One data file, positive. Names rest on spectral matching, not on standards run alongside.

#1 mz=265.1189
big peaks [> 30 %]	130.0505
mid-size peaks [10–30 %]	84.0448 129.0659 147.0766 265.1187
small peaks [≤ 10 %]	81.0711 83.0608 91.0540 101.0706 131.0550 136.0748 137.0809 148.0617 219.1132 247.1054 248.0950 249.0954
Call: Level 2: Phenylacetylglutamine | C13H16N2O4 | [M+H]+ | NC(=O)CCC(NC(=O)Cc1ccccc1)C(=O)O Isomers are not excluded. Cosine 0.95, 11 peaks. Elutes at 2.5 min.
Annotated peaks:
- 83.0608 = C4H7N2+
- 84.0448 = C4H6NO+
- 91.0540 = C7H7+ benzyl/tropylium
- 101.0706 = C4H9N2O+
- 129.0659 = C5H9N2O2+
- 130.0505 = C5H8NO3+ (piece *C(CCC(N)=O)C(=O)O)
- 136.0748 = C8H10NO+ (piece *NC(=O)Cc1ccccc1)
- 147.0766 = C5H11N2O3+ (piece *NC(CCC(N)=O)C(=O)O)
- 219.1132 = C12H15N2O2+ (loss of CH2O2)
- 265.1187 = C13H17N2O4+ (precursor)

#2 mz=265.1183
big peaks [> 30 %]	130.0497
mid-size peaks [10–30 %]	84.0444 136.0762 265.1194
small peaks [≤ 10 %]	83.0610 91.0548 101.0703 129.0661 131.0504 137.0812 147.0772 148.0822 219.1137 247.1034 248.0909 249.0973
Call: Level 2: Phenylacetylglutamine | C13H16N2O4 | [M+H]+ | O=C(Cc1ccccc1)NC(CCC(N)=O)C(=O)O. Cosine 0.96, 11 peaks. Elutes at 2.5 min.
Annotated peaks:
- 83.0610 = C4H7N2+
- 84.0444 = C4H6NO+
- 91.0548 = C7H7+ benzyl/tropylium
- 101.0703 = C4H9N2O+
- 129.0661 = C5H9N2O2+
- 130.0497 = C5H8NO3+ (piece *C(CCC(N)=O)C(=O)O)
- 136.0762 = C8H10NO+ (piece *NC(=O)Cc1ccccc1)
- 147.0772 = C5H11N2O3+ (piece *NC(CCC(N)=O)C(=O)O)
- 219.1137 = C12H15N2O2+ (loss of CH2O2)
- 248.0909 = C13H14NO4+ (loss of NH3)
- 265.1194 = C13H17N2O4+ (precursor)

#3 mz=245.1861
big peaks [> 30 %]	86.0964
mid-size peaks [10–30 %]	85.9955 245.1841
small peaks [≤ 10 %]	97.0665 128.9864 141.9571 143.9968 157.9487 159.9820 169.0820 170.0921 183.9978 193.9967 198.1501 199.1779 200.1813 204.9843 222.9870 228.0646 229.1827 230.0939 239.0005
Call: C12H25N2O3+; most likely C12H24N2O3 as [M+H]+. No structure assigned. Elutes at 2.6 min.
Candidates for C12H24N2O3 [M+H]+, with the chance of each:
- Leucylleucine, CC(C)CC(N)C(=O)NC(CC(C)C)C(=O)O: 0.12
- H-Leu-Ile-OH, CCC(C)C(NC(=O)C(N)CC(C)C)C(=O)O: 0.09
- H-Ile-Leu-OH, CCC(C)C(N)C(=O)NC(CC(C)C)C(=O)O: 0.04
- Isoleucylisoleucine, CCC(C)C(N)C(=O)NC(C(=O)O)C(C)CC: 0.03
- none of these: 0.72
Annotated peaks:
- 86.0964 = C5H12N+
- 245.1841 = C12H25N2O3+ (precursor)

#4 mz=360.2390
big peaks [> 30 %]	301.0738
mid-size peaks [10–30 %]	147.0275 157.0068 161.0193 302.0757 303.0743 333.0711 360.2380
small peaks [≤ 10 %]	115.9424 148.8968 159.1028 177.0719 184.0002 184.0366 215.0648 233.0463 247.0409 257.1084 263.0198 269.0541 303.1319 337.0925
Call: Unassigned. Elutes at 2.8 min.

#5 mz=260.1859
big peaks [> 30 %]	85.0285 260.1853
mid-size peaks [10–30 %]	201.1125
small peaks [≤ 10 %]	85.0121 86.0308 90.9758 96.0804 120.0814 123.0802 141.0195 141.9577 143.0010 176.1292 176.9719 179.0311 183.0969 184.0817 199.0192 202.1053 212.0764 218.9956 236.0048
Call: The ion is C13H26NO4+. Elutes at 3.1 min.
Annotated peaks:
- 85.0285 = C4H5O2+
- 96.0804 = C6H10N+
- 120.0814 = C8H10N+
- 123.0802 = C8H11O+
- 201.1125 = C10H17O4+ (loss of C3H9N)
- 260.1853 = C13H26NO4+ (precursor)

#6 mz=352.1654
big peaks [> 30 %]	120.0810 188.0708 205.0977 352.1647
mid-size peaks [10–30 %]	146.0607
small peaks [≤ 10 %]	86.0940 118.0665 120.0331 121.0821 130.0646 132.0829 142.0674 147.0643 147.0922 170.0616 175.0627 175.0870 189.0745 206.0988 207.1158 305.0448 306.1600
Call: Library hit: H-phe-trp-oh; C20H21N3O3; [M+H]+; NC(Cc1ccccc1)C(=O)NC(Cc1c[nH]c2ccccc12)C(=O)O. Isomers are not excluded. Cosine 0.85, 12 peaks. Elutes at 3.3 min.
Annotated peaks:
- 120.0810 = C8H10N+ phenylalanine immonium
- 130.0646 = C9H8N+ indolylmethyl (quinolinium)
- 146.0607 = C9H8NO+
- 147.0922 = C9H11N2+
- 175.0870 = C10H11N2O+
- 188.0708 = C11H10NO2+ (piece *C(Cc1c[nH]c2ccccc12)C(=O)O)
- 205.0977 = C11H13N2O2+ (piece *NC(Cc1c[nH]c2ccccc12)C(=O)O)
- 306.1600 = C19H20N3O+ (loss of CH2O2)
- 352.1647 = C20H22N3O3+ (precursor)

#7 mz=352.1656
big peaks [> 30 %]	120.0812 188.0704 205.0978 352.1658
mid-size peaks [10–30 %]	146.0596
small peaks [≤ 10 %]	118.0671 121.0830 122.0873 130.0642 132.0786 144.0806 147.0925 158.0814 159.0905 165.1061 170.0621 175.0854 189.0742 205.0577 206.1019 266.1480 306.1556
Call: Neutral formula C20H21N3O3 ([M+H]+); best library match H-phe-trp-oh, SMILES NC(Cc1ccccc1)C(=O)NC(Cc1c[nH]c2ccccc12)C(=O)O. A positional isomer or stereoisomer could give the same spectrum. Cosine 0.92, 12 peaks. Elutes at 3.4 min.
Annotated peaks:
- 120.0812 = C8H10N+ phenylalanine immonium
- 130.0642 = C9H8N+ indolylmethyl (quinolinium)
- 144.0806 = C10H10N+
- 146.0596 = C9H8NO+
- 147.0925 = C9H11N2+
- 188.0704 = C11H10NO2+ (piece *C(Cc1c[nH]c2ccccc12)C(=O)O)
- 205.0978 = C11H13N2O2+ (piece *NC(Cc1c[nH]c2ccccc12)C(=O)O)
- 352.1658 = C20H22N3O3+ (precursor)

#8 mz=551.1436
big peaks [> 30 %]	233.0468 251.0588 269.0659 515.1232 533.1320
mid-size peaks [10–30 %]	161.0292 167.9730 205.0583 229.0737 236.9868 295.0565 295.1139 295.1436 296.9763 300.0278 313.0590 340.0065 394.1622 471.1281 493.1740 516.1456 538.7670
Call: C22H22F3N8O4S+ fits the precursor and fragments; [M+H]+ of C22H21F3N8O4S. Structure not assigned. Elutes at 3.4 min.
Annotated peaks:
- 161.0292 = C4H6FN4S+
- 167.9730 = C4HF3NOS+
- 515.1232 = C22H18F3N8O2S+ (loss of 2 H2O)
- 533.1320 = C22H20F3N8O3S+ (loss of H2O)

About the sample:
Organism or sample type: Homo sapiens
Acquired on: maXis 4G
Preparation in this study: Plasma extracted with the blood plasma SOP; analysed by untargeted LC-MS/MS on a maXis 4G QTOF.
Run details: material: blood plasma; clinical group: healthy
Title: Nobel twin study blood plasma
MassIVE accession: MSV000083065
